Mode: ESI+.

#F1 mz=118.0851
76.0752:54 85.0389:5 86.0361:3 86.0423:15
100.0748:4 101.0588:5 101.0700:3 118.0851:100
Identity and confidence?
The ion is C5H12NO2+. Estimated probability 1.00. Elutes at 18 s.
Assigned peaks: m/z 76.0752 C3H10NO+ (loss of C2H2O); m/z 100.0748 C5H10NO+ (loss of H2O); m/z 101.0588 C5H9O2+ (loss of NH3); m/z 118.0851 C5H12NO2+ (precursor)

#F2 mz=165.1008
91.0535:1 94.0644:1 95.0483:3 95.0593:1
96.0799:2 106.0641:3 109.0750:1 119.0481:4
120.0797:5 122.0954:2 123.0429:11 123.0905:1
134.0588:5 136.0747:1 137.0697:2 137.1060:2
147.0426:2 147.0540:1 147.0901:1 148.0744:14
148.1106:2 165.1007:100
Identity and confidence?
The ion is C9H13N2O+. Estimated probability 0.99. Elutes at 21 s.
Assigned peaks: m/z 91.0535 C7H7+ (loss of C2H6N2O); m/z 94.0644 C6H8N+ (loss of C3H5NO); m/z 95.0483 C6H7O+ (loss of C3H6N2); m/z 95.0593 C5H7N2+ (loss of C4H6O); m/z 96.0799 C6H10N+ (loss of C3H3NO); m/z 106.0641 C7H8N+ (loss of C2H5NO); m/z 109.0750 C6H9N2+ (loss of C3H4O); m/z 119.0481 C8H7O+ (loss of CH6N2); m/z 120.0797 C8H10N+ (loss of CH3NO); m/z 122.0954 C8H12N+ (loss of HNCO); m/z 123.0905 C7H11N2+ (loss of C2H2O); m/z 134.0588 C8H8NO+ (loss of CH5N); m/z 136.0747 C8H10NO+ (loss of CH3N); m/z 137.0697 C7H9N2O+ (loss of C2H4); m/z 137.1060 C8H13N2+ (loss of CO); m/z 147.0901 C9H11N2+ (loss of H2O); m/z 148.0744 C9H10NO+ (loss of NH3); m/z 165.1007 C9H13N2O+ (precursor)

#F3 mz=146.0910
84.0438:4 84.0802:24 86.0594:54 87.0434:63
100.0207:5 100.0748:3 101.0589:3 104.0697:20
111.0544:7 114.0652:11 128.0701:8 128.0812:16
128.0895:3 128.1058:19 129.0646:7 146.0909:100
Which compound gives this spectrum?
Likely formula C5H11N3O2 ([M+H]+, ion C5H12N3O2+). Estimated probability 0.98. Elutes at 22 s.
Candidates for C5H11N3O2 [M+H]+, with the chance of each: 4-guanidinobutanoic acid, NC(N)=NCCCC(=O)O: 49%; 4-(hydrazinylmethylideneamino)butanoic acid, NN=CNCCCC(=O)O: 8%; other: 43%
Assigned peaks: m/z 84.0438 C4H6NO+ (loss of CH6N2O); m/z 86.0594 C4H8NO+ (loss of CH4N2O); m/z 87.0434 C4H7O2+ (loss of CH5N3); m/z 104.0697 C4H10NO2+ (loss of CH2N2); m/z 111.0544 C5H7N2O+ (loss of H2O + NH3); m/z 114.0652 C4H8N3O+ (loss of CH4O); m/z 128.0812 C5H10N3O+ (loss of H2O); m/z 129.0646 C5H9N2O2+ (loss of NH3); m/z 146.0909 C5H12N3O2+ (precursor)

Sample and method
Organism: Homo sapiens
MS platform: Q Exactive
Sample metadata: material: tooth powder; extract: methanol-water (1:1); method: C18 reverse phase, ESI positive, Q Exactive; clinical group: no disease reported
Data set: phase2 1000 teeth
MassIVE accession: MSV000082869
